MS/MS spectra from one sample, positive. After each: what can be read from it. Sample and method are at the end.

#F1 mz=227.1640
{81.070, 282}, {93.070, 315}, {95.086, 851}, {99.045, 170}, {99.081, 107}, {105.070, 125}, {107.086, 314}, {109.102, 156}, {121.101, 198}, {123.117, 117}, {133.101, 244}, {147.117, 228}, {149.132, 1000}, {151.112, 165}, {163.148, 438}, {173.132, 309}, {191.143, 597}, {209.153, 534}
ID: Ion formula C13H23O3+; adduct and structure open. Estimated probability 1.00. Retention time: 450 s.
Annotated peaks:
209.153 C13H21O2+ (loss of H2O)
191.143 C13H19O+ (loss of 2 H2O)
173.132 C13H17+ (loss of 3 H2O)
163.148 C12H19+ (loss of CH2O2 + H2O)
151.112 C10H15O+ (loss of C3H8O2)
149.132 C11H17+ (loss of C2H6O3)
147.117 C11H15+ (loss of C2H8O3)
133.101 C10H13+ (loss of C3H10O3)
123.117 C9H15+
121.101 C9H13+
109.102 C8H13+
107.086 C8H11+
105.070 C8H9+
99.081 C6H11O+
99.045 C5H7O2+
95.086 C7H11+
93.070 C7H9+
81.070 C6H9+

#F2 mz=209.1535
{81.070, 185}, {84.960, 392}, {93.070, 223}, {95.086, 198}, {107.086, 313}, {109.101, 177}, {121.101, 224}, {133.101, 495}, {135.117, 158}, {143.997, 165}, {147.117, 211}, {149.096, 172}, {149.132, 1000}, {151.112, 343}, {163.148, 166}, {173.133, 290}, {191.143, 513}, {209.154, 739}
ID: Ion formula C13H21O2+; adduct and structure open. Estimated probability 1.00. Retention time: 463 s.
Annotated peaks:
209.154 C13H21O2+ (precursor)
191.143 C13H19O+ (loss of H2O)
173.133 C13H17+ (loss of 2 H2O)
163.148 C12H19+ (loss of CH2O2)
151.112 C10H15O+ (loss of C3H6O)
149.132 C11H17+ (loss of C2H4O2)
149.096 C10H13O+ (loss of C3H8O)
147.117 C11H15+ (loss of C2H6O2)
135.117 C10H15+ (loss of C3H6O2)
133.101 C10H13+ (loss of C3H8O2)
121.101 C9H13+ (loss of C4H8O2)
109.101 C8H13+
107.086 C8H11+
95.086 C7H11+
93.070 C7H9+
81.070 C6H9+

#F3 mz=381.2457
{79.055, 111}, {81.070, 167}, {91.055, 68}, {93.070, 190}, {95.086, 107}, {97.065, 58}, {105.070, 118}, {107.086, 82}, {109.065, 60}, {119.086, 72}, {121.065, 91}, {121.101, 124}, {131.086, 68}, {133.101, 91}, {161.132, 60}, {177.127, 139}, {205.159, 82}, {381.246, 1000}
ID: Level 4: C22H37O3S+. Retention time: 489 s.
Annotated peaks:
381.246 C22H37O3S+ (precursor)
205.159 C14H21O+
177.127 C12H17O+
161.132 C12H17+
133.101 C10H13+
131.086 C10H11+
121.101 C9H13+
121.065 C8H9O+
119.086 C9H11+
109.065 C7H9O+
107.086 C8H11+
105.070 C8H9+
97.065 C6H9O+
95.086 C7H11+
93.070 C7H9+
91.055 C7H7+
81.070 C6H9+
79.055 C6H7+

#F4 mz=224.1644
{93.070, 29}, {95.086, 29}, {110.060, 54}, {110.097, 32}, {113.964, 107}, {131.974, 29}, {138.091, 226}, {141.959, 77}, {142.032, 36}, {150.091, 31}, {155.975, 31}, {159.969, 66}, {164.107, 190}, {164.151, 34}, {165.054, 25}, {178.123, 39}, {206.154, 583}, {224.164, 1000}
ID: Ion formula C13H22NO2+; adduct and structure open. Estimated probability 1.00. Retention time: 495 s.
Annotated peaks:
224.164 C13H22NO2+ (precursor)
206.154 C13H20NO+ (loss of H2O)
178.123 C11H16NO+ (loss of C2H6O)
164.107 C10H14NO+ (loss of C3H8O)
150.091 C9H12NO+ (loss of C4H10O)
138.091 C8H12NO+ (loss of C5H10O)
110.097 C7H12N+
110.060 C6H8NO+
95.086 C7H11+
93.070 C7H9+

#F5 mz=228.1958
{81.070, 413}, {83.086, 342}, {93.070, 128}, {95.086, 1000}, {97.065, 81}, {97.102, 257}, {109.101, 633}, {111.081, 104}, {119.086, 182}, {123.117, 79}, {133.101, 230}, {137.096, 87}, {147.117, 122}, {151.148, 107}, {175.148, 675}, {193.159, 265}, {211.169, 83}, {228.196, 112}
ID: Ion formula C13H26NO2+; adduct and structure open. Class: Fatty Acyls. Estimated probability 1.00. Retention time: 491 s.
Annotated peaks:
228.196 C13H26NO2+ (precursor)
211.169 C13H23O2+ (loss of NH3)
193.159 C13H21O+ (loss of H2O + NH3)
175.148 C13H19+ (loss of 2 H2O + NH3)
151.148 C11H19+ (loss of C2H7NO2)
147.117 C11H15+ (loss of C2H11NO2)
133.101 C10H13+ (loss of C3H13NO2)
123.117 C9H15+
119.086 C9H11+
111.081 C7H11O+
109.101 C8H13+
97.102 C7H13+
97.065 C6H9O+
95.086 C7H11+
93.070 C7H9+
83.086 C6H11+
81.070 C6H9+

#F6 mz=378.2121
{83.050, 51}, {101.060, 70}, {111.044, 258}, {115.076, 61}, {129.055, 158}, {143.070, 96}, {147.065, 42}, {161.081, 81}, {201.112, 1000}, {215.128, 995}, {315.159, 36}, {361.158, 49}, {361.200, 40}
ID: Ion C17H32NO8+, likely [M+NH4]+ of C17H28O8; structure open. Class: Carboxylic acids and derivatives. Estimated probability 1.00. Retention time: 488 s.
Annotated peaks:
215.128 C11H19O4+
201.112 C10H17O4+
161.081 C7H13O4+
147.065 C6H11O4+
143.070 C7H11O3+
129.055 C6H9O3+
115.076 C6H11O2+
111.044 C6H7O2+
101.060 C5H9O2+
83.050 C5H7O+

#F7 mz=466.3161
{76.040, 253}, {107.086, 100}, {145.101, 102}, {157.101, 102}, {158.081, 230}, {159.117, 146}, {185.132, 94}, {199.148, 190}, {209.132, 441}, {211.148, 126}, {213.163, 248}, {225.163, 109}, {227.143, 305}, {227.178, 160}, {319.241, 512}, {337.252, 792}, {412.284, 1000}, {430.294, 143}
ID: [M+H]+ of glycocholic acid (C26H43NO6); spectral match. C1(O)CC2C(C(O)CC3CC(O)CCC32C)C2CCC(C(C)CCC(=O)NCC(=O)O)C12C. (Steroids and steroid derivatives). Retention time: 463 s.
Annotated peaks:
430.294 C26H40NO4+ (loss of 2 H2O)
412.284 C26H38NO3+ (loss of 3 H2O)
337.252 C24H33O+
319.241 C24H31+
227.143 C16H19O+
225.163 C17H21+
213.163 C16H21+
211.148 C16H19+
209.132 C16H17+
199.148 C15H19+
185.132 C14H17+
159.117 C12H15+
158.081 C7H12NO3+ (*C(C)CCC(=O)NCC(=O)O)
157.101 C12H13+
145.101 C11H13+
107.086 C8H11+
76.040 C2H6NO2+

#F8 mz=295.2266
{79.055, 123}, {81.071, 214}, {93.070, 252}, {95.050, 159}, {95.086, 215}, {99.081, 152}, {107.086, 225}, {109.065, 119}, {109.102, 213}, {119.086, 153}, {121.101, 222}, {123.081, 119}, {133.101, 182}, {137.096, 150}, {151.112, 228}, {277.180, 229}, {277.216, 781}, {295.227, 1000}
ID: Ion formula C18H31O3+; adduct and structure open. Estimated probability 1.00. Retention time: 487 s.
Annotated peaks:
295.227 C18H31O3+ (precursor)
277.216 C18H29O2+ (loss of H2O)
151.112 C10H15O+
137.096 C9H13O+
133.101 C10H13+
123.081 C8H11O+
121.101 C9H13+
119.086 C9H11+
109.102 C8H13+
109.065 C7H9O+
107.086 C8H11+
99.081 C6H11O+
95.086 C7H11+
95.050 C6H7O+
93.070 C7H9+
81.071 C6H9+
79.055 C6H7+

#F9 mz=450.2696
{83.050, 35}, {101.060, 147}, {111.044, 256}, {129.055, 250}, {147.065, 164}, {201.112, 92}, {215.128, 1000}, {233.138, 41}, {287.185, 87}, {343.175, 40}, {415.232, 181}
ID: Ion C21H40NO9+, likely [M+NH4]+ of C21H36O9; structure open. Estimated probability 0.99. Retention time: 483 s.
Annotated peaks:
415.232 C21H35O8+ (loss of H2O + NH3)
287.185 C15H27O5+
233.138 C11H21O5+
215.128 C11H19O4+
201.112 C10H17O4+
147.065 C6H11O4+
129.055 C6H9O3+
111.044 C6H7O2+
101.060 C5H9O2+

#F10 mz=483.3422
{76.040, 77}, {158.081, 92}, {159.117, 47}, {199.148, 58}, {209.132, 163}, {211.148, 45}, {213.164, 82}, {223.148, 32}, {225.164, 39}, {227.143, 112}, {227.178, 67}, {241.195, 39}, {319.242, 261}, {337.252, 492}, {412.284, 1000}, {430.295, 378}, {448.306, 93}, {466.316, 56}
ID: Level 3: C26H43NO6 | [M+NH4]+ | glycocholic acid or isomer | C1(O)CC2CC(O)CCC2(C)C2CC(O)C3(C)C(C(C)CCC(=O)NCC(=O)O)CCC3C12. Retention time: 467 s.
Annotated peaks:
430.295 C26H40NO4+ (loss of 2 H2O + NH3)
412.284 C26H38NO3+ (loss of H9NO3)
337.252 C24H33O+
319.242 C24H31+
241.195 C18H25+
227.143 C16H19O+
225.164 C17H21+
223.148 C17H19+
213.164 C16H21+
211.148 C16H19+
209.132 C16H17+
199.148 C15H19+
159.117 C12H15+
158.081 C7H12NO3+
76.040 C2H6NO2+

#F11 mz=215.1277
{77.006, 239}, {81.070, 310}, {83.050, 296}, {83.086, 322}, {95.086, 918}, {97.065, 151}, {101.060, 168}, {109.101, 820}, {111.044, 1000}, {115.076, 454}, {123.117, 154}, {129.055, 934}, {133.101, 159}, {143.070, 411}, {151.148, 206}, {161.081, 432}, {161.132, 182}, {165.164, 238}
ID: Ion formula C11H19O4+; adduct and structure open. Estimated probability 1.00. Retention time: 477 s.
Annotated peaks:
161.081 C7H13O4+ (loss of C4H6)
143.070 C7H11O3+ (loss of C4H8O)
133.101 C10H13+ (loss of CH6O4)
129.055 C6H9O3+ (loss of C5H10O)
123.117 C9H15+ (loss of C2H4O4)
115.076 C6H11O2+
111.044 C6H7O2+
109.101 C8H13+
101.060 C5H9O2+
97.065 C6H9O+
95.086 C7H11+
83.086 C6H11+
83.050 C5H7O+
81.070 C6H9+

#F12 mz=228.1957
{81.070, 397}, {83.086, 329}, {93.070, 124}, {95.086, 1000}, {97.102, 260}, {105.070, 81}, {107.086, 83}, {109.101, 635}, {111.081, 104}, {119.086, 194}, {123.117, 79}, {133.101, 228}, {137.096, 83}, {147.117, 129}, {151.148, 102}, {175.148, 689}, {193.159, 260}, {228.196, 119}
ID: Ion formula C13H26NO2+; adduct and structure open. Estimated probability 1.00. Retention time: 497 s.
Annotated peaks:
228.196 C13H26NO2+ (precursor)
193.159 C13H21O+ (loss of H2O + NH3)
175.148 C13H19+ (loss of 2 H2O + NH3)
151.148 C11H19+ (loss of C2H7NO2)
147.117 C11H15+ (loss of C2H11NO2)
133.101 C10H13+ (loss of C3H13NO2)
123.117 C9H15+
119.086 C9H11+
111.081 C7H11O+
109.101 C8H13+
107.086 C8H11+
105.070 C8H9+
97.102 C7H13+
95.086 C7H11+
93.070 C7H9+
83.086 C6H11+
81.070 C6H9+

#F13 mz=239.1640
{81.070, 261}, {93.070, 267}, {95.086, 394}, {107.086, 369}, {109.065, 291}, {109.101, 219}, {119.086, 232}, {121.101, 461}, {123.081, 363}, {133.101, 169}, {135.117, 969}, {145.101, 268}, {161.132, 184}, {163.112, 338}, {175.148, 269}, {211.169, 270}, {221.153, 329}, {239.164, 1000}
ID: Ion formula C14H23O3+; adduct and structure open. Estimated probability 0.99. Retention time: 462 s.
Annotated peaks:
239.164 C14H23O3+ (precursor)
221.153 C14H21O2+ (loss of H2O)
211.169 C13H23O2+ (loss of CO)
175.148 C13H19+ (loss of CH2O2 + H2O)
163.112 C11H15O+ (loss of C3H8O2)
161.132 C12H17+ (loss of C2H6O3)
145.101 C11H13+ (loss of C3H10O3)
135.117 C10H15+
133.101 C10H13+
123.081 C8H11O+
121.101 C9H13+
119.086 C9H11+
109.101 C8H13+
109.065 C7H9O+
107.086 C8H11+
95.086 C7H11+
93.070 C7H9+
81.070 C6H9+

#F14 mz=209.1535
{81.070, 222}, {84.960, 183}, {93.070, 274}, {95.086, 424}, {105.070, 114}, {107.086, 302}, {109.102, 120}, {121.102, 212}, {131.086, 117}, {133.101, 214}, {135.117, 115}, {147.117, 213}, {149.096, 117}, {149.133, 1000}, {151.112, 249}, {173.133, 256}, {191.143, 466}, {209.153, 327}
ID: Ion formula C13H21O2+; adduct and structure open. Estimated probability 1.00. Retention time: 451 s.
Annotated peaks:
209.153 C13H21O2+ (precursor)
191.143 C13H19O+ (loss of H2O)
173.133 C13H17+ (loss of 2 H2O)
151.112 C10H15O+ (loss of C3H6O)
149.133 C11H17+ (loss of C2H4O2)
149.096 C10H13O+ (loss of C3H8O)
147.117 C11H15+ (loss of C2H6O2)
135.117 C10H15+ (loss of C3H6O2)
133.101 C10H13+ (loss of C3H8O2)
131.086 C10H11+ (loss of C3H10O2)
121.102 C9H13+ (loss of C4H8O2)
109.102 C8H13+
107.086 C8H11+
105.070 C8H9+
95.086 C7H11+
93.070 C7H9+
81.070 C6H9+

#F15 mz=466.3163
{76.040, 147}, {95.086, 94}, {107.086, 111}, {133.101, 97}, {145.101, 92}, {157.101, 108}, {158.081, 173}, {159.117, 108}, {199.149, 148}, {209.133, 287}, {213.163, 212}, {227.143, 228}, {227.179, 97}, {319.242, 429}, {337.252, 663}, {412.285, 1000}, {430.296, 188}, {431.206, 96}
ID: Putatively glycocholic acid (C26H43NO6, [M+H]+): CC(CCC(=O)NCC(=O)O)C1CCC2C3C(O)CC4CC(O)CCC4(C)C3CC(O)C12C. Compound class: Steroids and steroid derivatives. Retention time: 475 s.
Annotated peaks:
430.296 C26H40NO4+ (loss of 2 H2O)
412.285 C26H38NO3+ (loss of 3 H2O)
337.252 C24H33O+
319.242 C24H31+
227.179 C17H23+
227.143 C16H19O+
213.163 C16H21+
209.133 C16H17+
199.149 C15H19+
159.117 C12H15+
158.081 C7H12NO3+ (*C(C)CCC(=O)NCC(=O)O)
157.101 C12H13+
145.101 C11H13+
133.101 C10H13+
107.086 C8H11+
95.086 C7H11+
76.040 C2H6NO2+

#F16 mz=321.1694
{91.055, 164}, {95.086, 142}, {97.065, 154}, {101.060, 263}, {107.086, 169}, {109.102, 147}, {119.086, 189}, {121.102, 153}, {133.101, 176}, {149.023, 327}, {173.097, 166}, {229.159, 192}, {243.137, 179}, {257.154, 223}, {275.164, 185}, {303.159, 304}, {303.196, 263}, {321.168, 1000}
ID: Ion formula C18H25O5+; adduct and structure open. Estimated probability 0.97. Retention time: 480 s.
Annotated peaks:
321.168 C18H25O5+ (precursor)
303.159 C18H23O4+ (loss of H2O)
275.164 C17H23O3+ (loss of CH2O2)
257.154 C17H21O2+ (loss of CH2O2 + H2O)
229.159 C16H21O+ (loss of C2H4O4)
173.097 C12H13O+
149.023 C8H5O3+
133.101 C10H13+
121.102 C9H13+
119.086 C9H11+
109.102 C8H13+
107.086 C8H11+
101.060 C5H9O2+
97.065 C6H9O+
95.086 C7H11+
91.055 C7H7+

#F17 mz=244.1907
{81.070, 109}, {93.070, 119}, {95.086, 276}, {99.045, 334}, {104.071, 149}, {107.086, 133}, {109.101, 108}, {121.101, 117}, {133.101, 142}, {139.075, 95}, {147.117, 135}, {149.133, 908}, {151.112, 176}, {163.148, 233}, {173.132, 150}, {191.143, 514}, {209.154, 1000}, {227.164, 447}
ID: Ion formula C13H26NO3+; adduct and structure open. Estimated probability 1.00. Retention time: 453 s.
Annotated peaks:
227.164 C13H23O3+ (loss of NH3)
209.154 C13H21O2+ (loss of H2O + NH3)
191.143 C13H19O+ (loss of 2 H2O + NH3)
173.132 C13H17+ (loss of H9NO3)
163.148 C12H19+ (loss of CH7NO3)
151.112 C10H15O+ (loss of C3H11NO2)
149.133 C11H17+ (loss of C2H9NO3)
147.117 C11H15+ (loss of C2H11NO3)
133.101 C10H13+
121.101 C9H13+
109.101 C8H13+
107.086 C8H11+
99.045 C5H7O2+
95.086 C7H11+
93.070 C7H9+
81.070 C6H9+

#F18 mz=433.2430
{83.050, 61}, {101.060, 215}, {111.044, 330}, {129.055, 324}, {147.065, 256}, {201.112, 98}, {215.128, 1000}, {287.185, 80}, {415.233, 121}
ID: Ion formula C21H37O9+; adduct and structure open. Estimated probability 0.96. Retention time: 483 s.
Annotated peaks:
415.233 C21H35O8+ (loss of H2O)
287.185 C15H27O5+
215.128 C11H19O4+
201.112 C10H17O4+
147.065 C6H11O4+
129.055 C6H9O3+
111.044 C6H7O2+
101.060 C5H9O2+
83.050 C5H7O+

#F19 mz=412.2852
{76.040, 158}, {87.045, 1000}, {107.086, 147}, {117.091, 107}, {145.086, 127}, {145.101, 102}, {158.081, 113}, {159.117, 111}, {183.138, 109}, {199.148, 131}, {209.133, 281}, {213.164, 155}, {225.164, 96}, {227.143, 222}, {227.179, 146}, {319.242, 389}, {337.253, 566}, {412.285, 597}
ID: Ion formula C26H38NO3+; adduct and structure open. Class: Steroids and steroid derivatives. May be an in-source fragment. Estimated probability 0.99. Retention time: 469 s.
Annotated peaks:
412.285 C26H38NO3+ (precursor)
337.253 C24H33O+ (loss of C2H5NO2)
319.242 C24H31+ (loss of C2H7NO3)
227.143 C16H19O+
225.164 C17H21+
213.164 C16H21+
209.133 C16H17+
199.148 C15H19+
183.138 C11H19O2+
159.117 C12H15+
158.081 C7H12NO3+
145.101 C11H13+
145.086 C7H13O3+
117.091 C6H13O2+
107.086 C8H11+
87.045 C4H7O2+
76.040 C2H6NO2+

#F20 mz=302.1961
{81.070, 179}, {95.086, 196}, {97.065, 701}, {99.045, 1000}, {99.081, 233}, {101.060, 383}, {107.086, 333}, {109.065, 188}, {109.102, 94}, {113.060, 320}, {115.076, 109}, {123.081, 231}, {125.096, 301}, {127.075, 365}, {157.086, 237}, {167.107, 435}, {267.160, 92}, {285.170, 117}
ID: Ion formula C15H28NO5+; adduct and structure open. Estimated probability 0.98. Retention time: 453 s.
Annotated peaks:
285.170 C15H25O5+ (loss of NH3)
267.160 C15H23O4+ (loss of H2O + NH3)
167.107 C10H15O2+
157.086 C8H13O3+
127.075 C7H11O2+
125.096 C8H13O+
123.081 C8H11O+
115.076 C6H11O2+
113.060 C6H9O2+
109.102 C8H13+
109.065 C7H9O+
107.086 C8H11+
101.060 C5H9O2+
99.081 C6H11O+
99.045 C5H7O2+
97.065 C6H9O+
95.086 C7H11+
81.070 C6H9+

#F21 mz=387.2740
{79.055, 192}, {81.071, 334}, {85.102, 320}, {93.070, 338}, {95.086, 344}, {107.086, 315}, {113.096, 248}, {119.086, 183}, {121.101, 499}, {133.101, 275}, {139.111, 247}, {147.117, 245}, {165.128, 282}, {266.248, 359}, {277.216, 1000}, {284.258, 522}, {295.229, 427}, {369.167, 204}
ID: Ion formula C21H39O6+; adduct and structure open. Estimated probability 0.97. Retention time: 459 s.
Annotated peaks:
277.216 C18H29O2+
165.128 C11H17O+
147.117 C11H15+
139.111 C9H15O+
133.101 C10H13+
121.101 C9H13+
119.086 C9H11+
113.096 C7H13O+
107.086 C8H11+
95.086 C7H11+
93.070 C7H9+
85.102 C6H13+
81.071 C6H9+
79.055 C6H7+

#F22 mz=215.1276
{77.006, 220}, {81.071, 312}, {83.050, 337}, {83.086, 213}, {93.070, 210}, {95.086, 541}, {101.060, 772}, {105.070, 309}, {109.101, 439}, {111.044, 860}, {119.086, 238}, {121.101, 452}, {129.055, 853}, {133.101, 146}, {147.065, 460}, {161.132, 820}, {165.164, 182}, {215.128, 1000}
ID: Ion formula C11H19O4+; adduct and structure open. Estimated probability 0.98. Possibly an in-source product of F18. Retention time: 483 s.
Annotated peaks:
215.128 C11H19O4+ (precursor)
147.065 C6H11O4+ (loss of C5H8)
133.101 C10H13+ (loss of CH6O4)
129.055 C6H9O3+ (loss of C5H10O)
121.101 C9H13+ (loss of C2H6O4)
119.086 C9H11+ (loss of C2H8O4)
111.044 C6H7O2+
109.101 C8H13+
105.070 C8H9+
101.060 C5H9O2+
95.086 C7H11+
93.070 C7H9+
83.086 C6H11+
83.050 C5H7O+
81.071 C6H9+

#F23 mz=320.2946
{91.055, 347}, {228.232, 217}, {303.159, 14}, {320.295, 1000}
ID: Ion formula C21H38NO+; adduct and structure open. Class: Benzene and substituted derivatives. Estimated probability 1.00. Retention time: 455 s.
Chance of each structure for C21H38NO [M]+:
benzyl-(2-hydroxydodecyl)-dimethylazanium, CCCCCCCCCCC(O)C[N+](C)(C)Cc1ccccc1: 18%
benzyl-(12-hydroxydodecyl)-dimethylazanium, C[N+](C)(CCCCCCCCCCCCO)Cc1ccccc1: 12%
benzyl-(11-hydroxydodecyl)-dimethylazanium, CC(O)CCCCCCCCCC[N+](C)(C)Cc1ccccc1: 5%
something else: 65%
Annotated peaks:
320.295 C21H38NO+ (precursor)
228.232 C14H30NO+ (loss of C7H8)
91.055 C7H7+

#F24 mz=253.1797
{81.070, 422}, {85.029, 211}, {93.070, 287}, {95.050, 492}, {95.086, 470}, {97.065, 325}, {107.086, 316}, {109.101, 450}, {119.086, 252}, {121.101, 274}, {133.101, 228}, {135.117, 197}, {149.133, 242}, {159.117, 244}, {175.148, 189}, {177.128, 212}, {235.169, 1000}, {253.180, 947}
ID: Ion C15H25O3+, likely [M+H]+ of C15H24O3; structure open. Estimated probability 0.77. Retention time: 498 s.
Annotated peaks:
253.180 C15H25O3+ (precursor)
235.169 C15H23O2+ (loss of H2O)
177.128 C12H17O+ (loss of C3H8O2)
175.148 C13H19+ (loss of C2H6O3)
159.117 C12H15+ (loss of C3H10O3)
149.133 C11H17+
135.117 C10H15+
133.101 C10H13+
121.101 C9H13+
119.086 C9H11+
109.101 C8H13+
107.086 C8H11+
97.065 C6H9O+
95.086 C7H11+
95.050 C6H7O+
93.070 C7H9+
85.029 C4H5O2+
81.070 C6H9+

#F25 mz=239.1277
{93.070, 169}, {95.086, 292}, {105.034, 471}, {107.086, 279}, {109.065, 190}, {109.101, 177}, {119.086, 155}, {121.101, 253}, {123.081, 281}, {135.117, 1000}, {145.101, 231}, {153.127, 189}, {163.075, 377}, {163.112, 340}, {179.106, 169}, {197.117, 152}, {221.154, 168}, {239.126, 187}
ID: Ion C13H19O4+, likely [M+H]+ of C13H18O4; structure open. Estimated probability 0.83. Retention time: 455 s.
Annotated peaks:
239.126 C13H19O4+ (precursor)
197.117 C11H17O3+ (loss of C2H2O)
179.106 C11H15O2+ (loss of C2H4O2)
163.112 C11H15O+ (loss of C2H4O3)
163.075 C10H11O2+ (loss of C3H8O2)
153.127 C10H17O+ (loss of C3H2O3)
145.101 C11H13+ (loss of C2H6O4)
135.117 C10H15+
123.081 C8H11O+
121.101 C9H13+
119.086 C9H11+
109.101 C8H13+
109.065 C7H9O+
107.086 C8H11+
105.034 C7H5O+
95.086 C7H11+
93.070 C7H9+

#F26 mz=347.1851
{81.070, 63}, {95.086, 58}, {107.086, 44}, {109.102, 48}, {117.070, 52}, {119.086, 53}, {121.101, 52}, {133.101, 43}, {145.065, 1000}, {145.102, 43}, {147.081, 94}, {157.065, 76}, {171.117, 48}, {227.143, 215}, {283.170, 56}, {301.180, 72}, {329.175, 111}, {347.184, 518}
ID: Ion formula C20H27O5+; adduct and structure open. Estimated probability 0.99. Retention time: 477 s.
Annotated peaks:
347.184 C20H27O5+ (precursor)
329.175 C20H25O4+ (loss of H2O)
301.180 C19H25O3+ (loss of CH2O2)
283.170 C19H23O2+ (loss of CH2O2 + H2O)
227.143 C16H19O+
171.117 C13H15+
157.065 C11H9O+
147.081 C10H11O+
145.102 C11H13+
145.065 C10H9O+
133.101 C10H13+
121.101 C9H13+
119.086 C9H11+
117.070 C9H9+
109.102 C8H13+
107.086 C8H11+
95.086 C7H11+
81.070 C6H9+

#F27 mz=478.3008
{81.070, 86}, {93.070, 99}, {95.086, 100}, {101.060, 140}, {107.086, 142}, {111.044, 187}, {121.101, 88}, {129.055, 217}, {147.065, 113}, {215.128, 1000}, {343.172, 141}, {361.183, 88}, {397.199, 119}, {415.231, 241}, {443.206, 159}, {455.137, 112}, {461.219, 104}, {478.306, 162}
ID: Ion C23H44NO9+, likely [M+NH4]+ of C23H40O9; structure open. Estimated probability 0.92. Retention time: 484 s.
Annotated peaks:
478.306 C23H44NO9+ (precursor)
215.128 C11H19O4+
147.065 C6H11O4+
129.055 C6H9O3+
121.101 C9H13+
111.044 C6H7O2+
107.086 C8H11+
101.060 C5H9O2+
95.086 C7H11+
93.070 C7H9+
81.070 C6H9+

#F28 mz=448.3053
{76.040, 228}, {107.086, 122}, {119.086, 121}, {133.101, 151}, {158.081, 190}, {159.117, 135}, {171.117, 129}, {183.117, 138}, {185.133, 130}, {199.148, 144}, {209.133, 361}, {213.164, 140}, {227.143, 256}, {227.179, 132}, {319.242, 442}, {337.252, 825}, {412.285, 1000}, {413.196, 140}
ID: Ion formula C26H42NO5+; adduct and structure open. Class: Steroids and steroid derivatives. Estimated probability 1.00. Retention time: 471 s.
Annotated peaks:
412.285 C26H38NO3+ (loss of 2 H2O)
337.252 C24H33O+
319.242 C24H31+
227.179 C17H23+
227.143 C16H19O+
213.164 C16H21+
209.133 C16H17+
199.148 C15H19+
185.133 C14H17+
183.117 C14H15+
171.117 C13H15+
159.117 C12H15+
158.081 C7H12NO3+
133.101 C10H13+
119.086 C9H11+
107.086 C8H11+
76.040 C2H6NO2+

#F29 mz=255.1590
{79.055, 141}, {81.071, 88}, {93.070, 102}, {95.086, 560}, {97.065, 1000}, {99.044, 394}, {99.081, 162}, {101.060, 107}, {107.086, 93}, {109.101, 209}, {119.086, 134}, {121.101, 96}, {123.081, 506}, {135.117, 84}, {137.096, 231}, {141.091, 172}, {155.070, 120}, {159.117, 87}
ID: Ion formula C14H23O4+; adduct and structure open. Estimated probability 0.99. Retention time: 492 s.
Annotated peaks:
159.117 C12H15+ (loss of C2H8O4)
155.070 C8H11O3+
141.091 C8H13O2+
137.096 C9H13O+
135.117 C10H15+
123.081 C8H11O+
121.101 C9H13+
119.086 C9H11+
109.101 C8H13+
107.086 C8H11+
101.060 C5H9O2+
99.081 C6H11O+
99.044 C5H7O2+
97.065 C6H9O+
95.086 C7H11+
93.070 C7H9+
81.071 C6H9+
79.055 C6H7+

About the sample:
Source given for the study: environmental samples
Acquired on: Q Exactive
Study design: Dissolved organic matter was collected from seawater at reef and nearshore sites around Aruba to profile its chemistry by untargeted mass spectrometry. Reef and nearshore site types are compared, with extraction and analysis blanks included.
Run details: material: seawater dissolved organic matter; depth (m): 10; extract: solid phase extraction (PPL), methanol elution; method: C18 reverse phase, Q Exactive; setting: reef
Dataset: DOM samples from Aruba 2019
Repository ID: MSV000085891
